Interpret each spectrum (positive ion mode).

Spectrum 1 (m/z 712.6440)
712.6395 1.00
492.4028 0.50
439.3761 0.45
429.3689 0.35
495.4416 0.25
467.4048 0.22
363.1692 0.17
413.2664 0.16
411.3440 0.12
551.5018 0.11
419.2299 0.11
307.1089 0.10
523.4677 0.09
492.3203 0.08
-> Level 4: C43H86NO6+. RT 9.6 min.
Annotated peaks: 439.3761 = C27H51O4+ | 495.4416 = C31H59O4+ | 551.5018 = C35H67O4+ loss of C8H19NO2 | 712.6395 = precursor

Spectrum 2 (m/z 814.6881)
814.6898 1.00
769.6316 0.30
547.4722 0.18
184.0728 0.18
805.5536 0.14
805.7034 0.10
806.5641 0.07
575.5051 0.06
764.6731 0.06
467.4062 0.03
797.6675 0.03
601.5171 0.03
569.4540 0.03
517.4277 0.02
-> [M+NH4]+ of TG 48:5, C51H88O6 (rule-based lipid annotation). RT 9.7 min.
Annotated peaks: 517.4277 = C33H57O4+ | 547.4722 = C35H63O4+ | 569.4540 = C37H61O4+ | 575.5051 = C37H67O4+ | 601.5171 = C39H69O4+ | 764.6731 = C47H90NO6+ loss of C4H2 | 769.6316 = C49H85O6+ loss of C2H7N | 797.6675 = C51H89O6+ loss of NH3 | 814.6898 = precursor

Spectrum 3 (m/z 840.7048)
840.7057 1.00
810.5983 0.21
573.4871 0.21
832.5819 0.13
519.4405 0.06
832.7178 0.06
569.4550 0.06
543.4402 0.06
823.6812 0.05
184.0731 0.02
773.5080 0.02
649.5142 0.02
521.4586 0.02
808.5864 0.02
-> Lipid: TG 50:6 (C53H90O6, [M+NH4]+). RT 9.7 min.
Annotated peaks: 519.4405 = C33H59O4+ | 521.4586 = C33H61O4+ | 543.4402 = C35H59O4+ | 569.4550 = C37H61O4+ | 573.4871 = C37H65O4+ | 823.6812 = C53H91O6+ loss of NH3 | 840.7057 = precursor

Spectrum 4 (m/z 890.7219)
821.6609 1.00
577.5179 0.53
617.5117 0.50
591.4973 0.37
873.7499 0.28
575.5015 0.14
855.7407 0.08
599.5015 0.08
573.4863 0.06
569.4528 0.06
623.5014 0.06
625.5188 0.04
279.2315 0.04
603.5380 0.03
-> Best ion formula, uncertain: C57H96NO6+. RT 9.8 min.
Annotated peaks: 573.4863 = C37H65O4+ | 575.5015 = C37H67O4+ | 577.5179 = C37H69O4+ | 591.4973 = C37H67O5+ | 599.5015 = C39H67O4+ | 617.5117 = C39H69O5+ | 623.5014 = C41H67O4+ | 625.5188 = C41H69O4+ | 821.6609 = C53H89O6+ loss of C4H7N

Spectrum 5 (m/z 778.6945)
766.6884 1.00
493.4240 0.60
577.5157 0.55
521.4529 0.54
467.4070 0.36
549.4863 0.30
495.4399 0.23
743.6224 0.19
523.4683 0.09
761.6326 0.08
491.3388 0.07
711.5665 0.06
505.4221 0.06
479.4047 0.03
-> The ion is C48H92NO6+. RT 9.8 min.
Annotated peaks: 467.4070 = C29H55O4+ | 493.4240 = C31H57O4+ | 495.4399 = C31H59O4+ | 549.4863 = C35H65O4+

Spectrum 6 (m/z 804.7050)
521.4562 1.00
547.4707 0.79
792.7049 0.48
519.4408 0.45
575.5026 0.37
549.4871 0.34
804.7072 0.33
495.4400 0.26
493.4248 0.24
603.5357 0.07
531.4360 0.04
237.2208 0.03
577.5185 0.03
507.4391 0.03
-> The ion is C50H94NO6+. RT 9.9 min.
Annotated peaks: 493.4248 = C31H57O4+ | 495.4400 = C31H59O4+ | 519.4408 = C33H59O4+ | 521.4562 = C33H61O4+ | 547.4707 = C35H63O4+ | 549.4871 = C35H65O4+ | 575.5026 = C37H67O4+ | 603.5357 = C39H71O4+ | 804.7072 = precursor

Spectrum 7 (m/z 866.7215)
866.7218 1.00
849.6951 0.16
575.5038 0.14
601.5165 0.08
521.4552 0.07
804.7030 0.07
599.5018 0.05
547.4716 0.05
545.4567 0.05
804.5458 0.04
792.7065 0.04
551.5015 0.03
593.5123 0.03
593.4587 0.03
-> The ion is C55H96NO6+. RT 9.9 min.
Annotated peaks: 521.4552 = C33H61O4+ | 545.4567 = C35H61O4+ | 547.4716 = C35H63O4+ | 551.5015 = C35H67O4+ | 575.5038 = C37H67O4+ | 593.4587 = C39H61O4+ | 593.5123 = C37H69O5+ | 599.5018 = C39H67O4+ | 601.5165 = C39H69O4+ | 849.6951 = C55H93O6+ loss of NH3 | 866.7218 = precursor

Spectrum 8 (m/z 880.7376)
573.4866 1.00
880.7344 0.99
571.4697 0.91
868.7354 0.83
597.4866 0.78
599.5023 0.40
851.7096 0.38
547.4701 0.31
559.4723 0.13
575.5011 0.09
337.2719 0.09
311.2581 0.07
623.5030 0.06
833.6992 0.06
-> The ion is C56H98NO6+. RT 9.9 min.
Annotated peaks: 311.2581 = C19H35O3+ | 337.2719 = C21H37O3+ | 547.4701 = C35H63O4+ | 559.4723 = C36H63O4+ | 571.4697 = C37H63O4+ | 573.4866 = C37H65O4+ | 575.5011 = C37H67O4+ | 597.4866 = C39H65O4+ | 599.5023 = C39H67O4+ | 623.5030 = C41H67O4+ | 833.6992 = C55H93O5+ loss of CH5NO | 851.7096 = C55H95O6+ loss of CH3N | 880.7344 = precursor

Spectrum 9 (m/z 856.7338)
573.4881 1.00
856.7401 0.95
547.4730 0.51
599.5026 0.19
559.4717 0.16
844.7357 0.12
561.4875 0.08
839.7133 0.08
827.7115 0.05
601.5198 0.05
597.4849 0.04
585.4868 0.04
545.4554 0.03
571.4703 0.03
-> C54H98NO6+; most likely C54H94O6 as [M+NH4]+. No structure assigned. Class: Glycerolipids. RT 9.9 min.
Annotated peaks: 547.4730 = C35H63O4+ | 559.4717 = C36H63O4+ | 561.4875 = C36H65O4+ | 573.4881 = C37H65O4+ | 585.4868 = C38H65O4+ | 597.4849 = C39H65O4+ | 599.5026 = C39H67O4+ | 601.5198 = C39H69O4+ | 827.7115 = C53H95O6+ loss of CH3N | 839.7133 = C54H95O6+ loss of NH3 | 856.7401 = precursor

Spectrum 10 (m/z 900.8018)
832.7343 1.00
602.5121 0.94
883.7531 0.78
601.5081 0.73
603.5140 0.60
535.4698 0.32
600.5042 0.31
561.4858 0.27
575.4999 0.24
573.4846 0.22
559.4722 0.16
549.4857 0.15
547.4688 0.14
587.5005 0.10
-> The ion is C57H106NO6+. RT 10.1 min.
Annotated peaks: 535.4698 = C34H63O4+ | 549.4857 = C35H65O4+ | 559.4722 = C36H63O4+ | 561.4858 = C36H65O4+ | 573.4846 = C37H65O4+ | 587.5005 = C38H67O4+ | 601.5081 = C38H67NO4+• | 602.5121 = C38H68NO4+ | 832.7343 = C52H98NO6+ loss of C5H8

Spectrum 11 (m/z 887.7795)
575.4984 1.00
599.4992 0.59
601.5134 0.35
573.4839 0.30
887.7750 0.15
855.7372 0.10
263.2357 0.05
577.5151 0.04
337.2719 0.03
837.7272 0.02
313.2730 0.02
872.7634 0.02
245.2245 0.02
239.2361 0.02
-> The ion is C55H103N2O6+. Another ion of the same compound would help confirm this. RT 10.2 min.
Annotated peaks: 263.2357 = C18H31O+ | 573.4839 = C32H65N2O6+ | 575.4984 = C32H67N2O6+ | 577.5151 = C32H69N2O6+ | 599.4992 = C34H67N2O6+ | 601.5134 = C34H69N2O6+ | 887.7750 = precursor

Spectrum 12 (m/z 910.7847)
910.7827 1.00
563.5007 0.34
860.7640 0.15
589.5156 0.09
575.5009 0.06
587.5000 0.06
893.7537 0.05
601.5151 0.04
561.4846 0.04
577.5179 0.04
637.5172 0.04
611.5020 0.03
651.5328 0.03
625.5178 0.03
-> Best ion formula, uncertain: C58H104NO6+. RT 10.4 min.
Annotated peaks: 561.4846 = C36H65O4+ | 563.5007 = C36H67O4+ | 575.5009 = C37H67O4+ | 577.5179 = C37H69O4+ | 587.5000 = C38H67O4+ | 611.5020 = C40H67O4+ | 625.5178 = C41H69O4+ | 637.5172 = C42H69O4+ | 651.5328 = C43H71O4+ | 910.7827 = precursor

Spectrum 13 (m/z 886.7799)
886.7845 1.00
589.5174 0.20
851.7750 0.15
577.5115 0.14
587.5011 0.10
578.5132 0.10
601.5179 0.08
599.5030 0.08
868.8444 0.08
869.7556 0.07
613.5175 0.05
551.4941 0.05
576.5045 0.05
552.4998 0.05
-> The ion is C56H104NO6+. Class: Glycerolipids. RT 10.4 min.
Annotated peaks: 552.4998 = C34H66NO4+ | 578.5132 = C36H68NO4+ | 587.5011 = C38H67O4+ | 589.5174 = C38H69O4+ | 599.5030 = C39H67O4+ | 601.5179 = C39H69O4+ | 613.5175 = C40H69O4+ | 851.7750 = C56H101NO4+• | 869.7556 = C56H101O6+ loss of NH3 | 886.7845 = precursor

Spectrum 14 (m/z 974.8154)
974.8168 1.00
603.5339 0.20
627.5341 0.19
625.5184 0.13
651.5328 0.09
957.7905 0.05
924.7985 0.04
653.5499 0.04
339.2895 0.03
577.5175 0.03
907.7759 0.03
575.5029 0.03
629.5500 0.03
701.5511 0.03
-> The ion is C63H108NO6+. RT 10.4 min.
Annotated peaks: 339.2895 = C21H39O3+ | 575.5029 = C37H67O4+ | 577.5175 = C37H69O4+ | 603.5339 = C39H71O4+ | 625.5184 = C41H69O4+ | 627.5341 = C41H71O4+ | 629.5500 = C41H73O4+ | 651.5328 = C43H71O4+ | 653.5499 = C43H73O4+ | 701.5511 = C47H73O4+ | 907.7759 = C59H103O6+ loss of C4H5N | 924.7985 = C59H106NO6+ loss of C4H2 | 957.7905 = C63H105O6+ loss of NH3 | 974.8168 = precursor

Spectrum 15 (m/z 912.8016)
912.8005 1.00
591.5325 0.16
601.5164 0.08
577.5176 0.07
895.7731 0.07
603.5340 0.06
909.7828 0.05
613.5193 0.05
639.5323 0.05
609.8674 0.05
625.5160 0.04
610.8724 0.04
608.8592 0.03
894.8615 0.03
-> The ion is C58H106NO6+. RT 10.5 min.
Annotated peaks: 577.5176 = C37H69O4+ | 591.5325 = C38H71O4+ | 601.5164 = C39H69O4+ | 603.5340 = C39H71O4+ | 613.5193 = C40H69O4+ | 625.5160 = C41H69O4+ | 639.5323 = C42H71O4+ | 895.7731 = C58H103O6+ loss of NH3 | 912.8005 = precursor

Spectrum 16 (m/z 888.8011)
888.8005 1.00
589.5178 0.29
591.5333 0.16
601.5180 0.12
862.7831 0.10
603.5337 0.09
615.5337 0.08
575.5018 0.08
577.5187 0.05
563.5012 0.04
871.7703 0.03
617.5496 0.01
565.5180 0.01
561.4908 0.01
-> The ion is C56H106NO6+. RT 10.6 min.
Annotated peaks: 563.5012 = C36H67O4+ | 575.5018 = C37H67O4+ | 577.5187 = C37H69O4+ | 589.5178 = C38H69O4+ | 591.5333 = C38H71O4+ | 601.5180 = C39H69O4+ | 603.5337 = C39H71O4+ | 615.5337 = C40H71O4+ | 617.5496 = C40H73O4+ | 862.7831 = C54H104NO6+ loss of C2H2 | 871.7703 = C56H103O6+ loss of NH3 | 888.8005 = precursor

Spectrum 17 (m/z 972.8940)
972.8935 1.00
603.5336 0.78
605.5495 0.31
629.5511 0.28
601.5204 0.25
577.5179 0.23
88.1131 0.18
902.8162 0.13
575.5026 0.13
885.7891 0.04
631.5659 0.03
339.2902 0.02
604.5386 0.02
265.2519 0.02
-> Best ion formula, uncertain: C62H118NO6+. RT 10.7 min.
Annotated peaks: 575.5026 = C37H67O4+ | 577.5179 = C37H69O4+ | 601.5204 = C39H69O4+ | 603.5336 = C39H71O4+ | 605.5495 = C39H73O4+ | 629.5511 = C41H73O4+ | 885.7891 = C57H105O6+ loss of C5H13N | 902.8162 = C57H108NO6+ loss of C5H10 | 972.8935 = precursor

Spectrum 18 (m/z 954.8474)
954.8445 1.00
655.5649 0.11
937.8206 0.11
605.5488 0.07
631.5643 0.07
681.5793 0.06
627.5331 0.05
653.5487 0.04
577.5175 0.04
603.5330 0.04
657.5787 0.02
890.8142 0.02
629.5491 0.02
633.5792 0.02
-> Level 3: TG 58:5 | C61H108O6 | [M+NH4]+. RT 10.8 min.
Annotated peaks: 577.5175 = C37H69O4+ | 603.5330 = C39H71O4+ | 605.5488 = C39H73O4+ | 627.5331 = C41H71O4+ | 629.5491 = C41H73O4+ | 631.5643 = C41H75O4+ | 633.5792 = C41H77O4+ | 653.5487 = C43H73O4+ | 655.5649 = C43H75O4+ | 657.5787 = C43H77O4+ | 681.5793 = C45H77O4+ | 890.8142 = C56H108NO6+ loss of C5H4 | 937.8206 = C61H109O6+ loss of NH3 | 954.8445 = precursor

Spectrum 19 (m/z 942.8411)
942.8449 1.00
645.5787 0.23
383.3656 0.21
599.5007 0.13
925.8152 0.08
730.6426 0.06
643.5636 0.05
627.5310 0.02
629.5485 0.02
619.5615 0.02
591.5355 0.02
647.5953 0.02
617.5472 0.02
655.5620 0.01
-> Lipid: TG 57:4 (C60H108O6, [M+NH4]+). Sum composition; the individual chains are not resolved. RT 10.9 min.
Annotated peaks: 383.3656 = C28H47+ | 591.5355 = C38H71O4+ | 599.5007 = C39H67O4+ | 617.5472 = C40H73O4+ | 629.5485 = C41H73O4+ | 643.5636 = C42H75O4+ | 645.5787 = C42H77O4+ | 647.5953 = C42H79O4+ | 942.8449 = precursor

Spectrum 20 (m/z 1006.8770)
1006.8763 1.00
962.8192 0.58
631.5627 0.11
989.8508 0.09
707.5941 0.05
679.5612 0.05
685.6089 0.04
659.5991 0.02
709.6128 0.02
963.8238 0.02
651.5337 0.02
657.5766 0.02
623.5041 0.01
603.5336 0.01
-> The ion is C65H116NO6+. Class: Glycerolipids. RT 10.9 min.
Annotated peaks: 631.5627 = C41H75O4+ | 707.5941 = C47H79O4+ | 962.8192 = C62H108NO6+ loss of C3H8 | 989.8508 = C65H113O6+ loss of NH3 | 1006.8763 = precursor

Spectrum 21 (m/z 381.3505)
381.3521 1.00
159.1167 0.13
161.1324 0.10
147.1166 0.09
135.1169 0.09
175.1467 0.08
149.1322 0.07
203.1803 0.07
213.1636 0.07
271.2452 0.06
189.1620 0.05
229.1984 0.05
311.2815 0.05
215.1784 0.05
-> The ion is C28H45+. RT 10.9 min.
Ranked candidates: 24-Methylenecholesterol, C=C(CCC(C)C1CCC2C3CC=C4CC(O)CCC4(C)C3CCC12C)C(C)C as [M+H-H2O]+ (7%) | CC(CC1=CCCCC1)C1CCC2C3CC=C4CCCCC4(C)C3CCC12C as [M+H]+ (4%) | CC(C=CC(C)C(C)C)=C1CCC2C3CC=C4CCCCC4(C)C3CCC12C as [M+H]+ (3%) | CCC(C)(O)CCCC(C)C1CCC2C3CC=C4CC(O)CCC4(C)C3CCC12C as [M+H-2H2O]+ (3%) | none of these (83%)
Annotated peaks: 135.1169 = C10H15+ | 147.1166 = C11H15+ | 149.1322 = C11H17+ | 159.1167 = C12H15+ | 161.1324 = C12H17+ | 203.1803 = C15H23+ loss of C13H22 | 213.1636 = C16H21+ loss of C12H24 | 215.1784 = C16H23+ loss of C12H22 | 381.3521 = precursor

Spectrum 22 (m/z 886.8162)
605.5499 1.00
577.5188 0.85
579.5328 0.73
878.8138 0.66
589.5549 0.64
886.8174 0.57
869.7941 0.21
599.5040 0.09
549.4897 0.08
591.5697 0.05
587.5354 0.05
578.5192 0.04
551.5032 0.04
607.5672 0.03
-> C57H108NO5+; most likely C57H104O5 as [M+NH4]+. No structure assigned. RT 10.9 min.
Annotated peaks: 549.4897 = C35H65O4+ | 577.5188 = C37H69O4+ | 579.5328 = C37H71O4+ | 589.5549 = C39H73O3+ | 591.5697 = C39H75O3+ | 605.5499 = C39H73O4+ | 869.7941 = C57H105O5+ loss of NH3 | 886.8174 = precursor

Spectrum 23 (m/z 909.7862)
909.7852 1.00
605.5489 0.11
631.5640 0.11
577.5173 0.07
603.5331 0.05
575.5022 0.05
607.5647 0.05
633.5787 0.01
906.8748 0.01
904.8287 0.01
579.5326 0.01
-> Best ion formula, uncertain: C57H106NaO6+. RT 10.9 min.

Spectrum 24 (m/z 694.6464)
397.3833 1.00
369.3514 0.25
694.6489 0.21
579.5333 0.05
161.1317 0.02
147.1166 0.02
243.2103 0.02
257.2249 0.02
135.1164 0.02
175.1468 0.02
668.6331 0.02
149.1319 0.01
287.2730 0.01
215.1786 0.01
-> SE 29:1/18:2, CCCCCC=CCC=CCCCCCCCC(=O)OC1CCC2(C)C(=CCC3C2CCC2(C)C(C(C)CCC(CC)C(C)C)CCC32)C1 or a close isomer (C47H80O2, [M+NH4]+). RT 11.0 min.
Ranked candidates for C47H80O2 [M+NH4]+: SE 29:1/18:2, CCCCCC=CCC=CCCCCCCCC(=O)OC1CCC2(C)C(=CCC3C2CCC2(C)C(C(C)CCC(CC)C(C)C)CCC32)C1 (46%) | CCCCCC1CC1CC1CC1CCCCCCCC(=O)OC1CCC2(C)C(=CCC3C2CCC2(C)C(C(C)CCCC(C)C)CCC32)C1 (9%) | none of these (45%)
Annotated peaks: 369.3514 = C27H45+ | 397.3833 = C29H49+ | 694.6489 = precursor

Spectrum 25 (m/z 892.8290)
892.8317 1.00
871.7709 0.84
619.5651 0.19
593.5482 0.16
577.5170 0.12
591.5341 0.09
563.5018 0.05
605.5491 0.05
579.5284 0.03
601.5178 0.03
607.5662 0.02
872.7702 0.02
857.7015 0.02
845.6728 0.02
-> Level 3: TG 53:1 | C56H106O6 | [M+NH4]+. RT 11.0 min.
Annotated peaks: 563.5018 = C36H67O4+ | 577.5170 = C37H69O4+ | 591.5341 = C38H71O4+ | 593.5482 = C38H73O4+ | 605.5491 = C39H73O4+ | 619.5651 = C40H75O4+ | 892.8317 = precursor

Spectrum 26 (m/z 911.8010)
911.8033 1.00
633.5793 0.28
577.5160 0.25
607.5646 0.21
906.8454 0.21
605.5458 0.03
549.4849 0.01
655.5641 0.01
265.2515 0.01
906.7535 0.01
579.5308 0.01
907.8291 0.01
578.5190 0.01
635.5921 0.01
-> Best ion formula, uncertain: C57H108NaO6+. RT 11.1 min.
Annotated peaks: 605.5458 = C37H74NaO4+ | 911.8033 = precursor

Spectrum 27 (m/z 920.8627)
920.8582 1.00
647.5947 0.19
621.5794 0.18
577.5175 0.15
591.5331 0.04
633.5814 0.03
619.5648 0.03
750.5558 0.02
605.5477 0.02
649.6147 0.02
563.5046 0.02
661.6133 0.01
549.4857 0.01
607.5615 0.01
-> triacylglycerol; TG 55:1; C58H110O6; [M+NH4]+. RT 11.2 min.
Annotated peaks: 549.4857 = C35H65O4+ | 563.5046 = C36H67O4+ | 577.5175 = C37H69O4+ | 591.5331 = C38H71O4+ | 605.5477 = C39H73O4+ | 619.5648 = C40H75O4+ | 621.5794 = C40H77O4+ | 633.5814 = C41H77O4+ | 647.5947 = C42H79O4+ | 649.6147 = C42H81O4+ | 661.6133 = C43H81O4+ | 920.8582 = precursor

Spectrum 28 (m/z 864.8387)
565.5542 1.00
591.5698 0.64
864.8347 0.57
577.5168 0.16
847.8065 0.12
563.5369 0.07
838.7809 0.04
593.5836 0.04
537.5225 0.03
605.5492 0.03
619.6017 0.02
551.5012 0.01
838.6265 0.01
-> The ion is C55H110NO5+. RT 11.3 min.
Annotated peaks: 563.5369 = C37H71O3+ | 565.5542 = C37H73O3+ | 591.5698 = C39H75O3+ | 593.5836 = C39H77O3+ | 847.8065 = C55H107O5+ loss of NH3 | 864.8347 = precursor

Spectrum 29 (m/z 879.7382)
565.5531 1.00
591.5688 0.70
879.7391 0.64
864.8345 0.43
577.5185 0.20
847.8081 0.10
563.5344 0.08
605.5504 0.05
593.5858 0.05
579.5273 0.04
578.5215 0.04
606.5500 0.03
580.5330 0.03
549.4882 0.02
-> Best ion formula, uncertain: C55H100NaO6+. RT 11.3 min.
Annotated peaks: 563.5344 = C35H72NaO3+ | 565.5531 = C37H73O3+ | 593.5858 = C39H77O3+ | 879.7391 = precursor

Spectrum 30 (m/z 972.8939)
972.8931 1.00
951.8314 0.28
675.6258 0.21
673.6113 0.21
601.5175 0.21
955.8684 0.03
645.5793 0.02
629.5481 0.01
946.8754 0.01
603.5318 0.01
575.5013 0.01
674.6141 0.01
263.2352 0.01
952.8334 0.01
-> Lipid: TG 59:3 (C62H114O6, [M+NH4]+). RT 11.3 min.
Annotated peaks: 601.5175 = C39H69O4+ | 603.5318 = C39H71O4+ | 629.5481 = C41H73O4+ | 645.5793 = C42H77O4+ | 673.6113 = C44H81O4+ | 675.6258 = C44H83O4+ | 946.8754 = C60H116NO6+ loss of C2H2 | 955.8684 = C62H115O6+ loss of NH3 | 972.8931 = precursor

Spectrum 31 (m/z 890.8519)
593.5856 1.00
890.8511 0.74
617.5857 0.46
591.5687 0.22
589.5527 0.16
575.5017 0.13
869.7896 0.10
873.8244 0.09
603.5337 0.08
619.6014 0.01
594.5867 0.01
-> The ion is C57H112NO5+. RT 11.3 min.
Annotated peaks: 589.5527 = C39H73O3+ | 591.5687 = C39H75O3+ | 593.5856 = C39H77O3+ | 617.5857 = C41H77O3+ | 873.8244 = C57H109O5+ loss of NH3 | 890.8511 = precursor

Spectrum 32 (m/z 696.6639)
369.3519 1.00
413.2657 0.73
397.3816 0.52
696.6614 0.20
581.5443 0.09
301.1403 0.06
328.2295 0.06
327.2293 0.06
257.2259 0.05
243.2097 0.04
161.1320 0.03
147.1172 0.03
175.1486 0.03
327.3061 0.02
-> Level 3: CE 20:1 | C47H82O2 | [M+NH4]+. RT 11.4 min.
Annotated peaks: 243.2097 = C18H27+ | 257.2259 = C19H29+ | 369.3519 = C27H45+ | 397.3816 = C29H49+ | 696.6614 = precursor

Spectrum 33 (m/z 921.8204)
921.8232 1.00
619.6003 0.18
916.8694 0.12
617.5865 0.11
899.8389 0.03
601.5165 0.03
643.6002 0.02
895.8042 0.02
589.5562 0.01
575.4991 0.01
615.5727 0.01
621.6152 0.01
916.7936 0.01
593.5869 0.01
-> Best ion formula, uncertain: C59H110NaO5+. RT 11.4 min.
Annotated peaks: 895.8042 = C57H108NaO5+ loss of C2H2 | 921.8232 = precursor

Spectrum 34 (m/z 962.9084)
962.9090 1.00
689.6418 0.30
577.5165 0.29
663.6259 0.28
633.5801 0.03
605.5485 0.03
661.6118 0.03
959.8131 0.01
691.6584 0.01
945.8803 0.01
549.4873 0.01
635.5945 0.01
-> Level 3: TG 58:1 | C61H116O6 | [M+NH4]+. RT 11.7 min.
Annotated peaks: 577.5165 = C37H69O4+ | 605.5485 = C39H73O4+ | 633.5801 = C41H77O4+ | 661.6118 = C43H81O4+ | 663.6259 = C43H83O4+ | 689.6418 = C45H85O4+ | 962.9090 = precursor

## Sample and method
Sample origin: Mus musculus
Time: 10 months
Treatment: maternal control diet, no BPA
Material: plasma
Dataset: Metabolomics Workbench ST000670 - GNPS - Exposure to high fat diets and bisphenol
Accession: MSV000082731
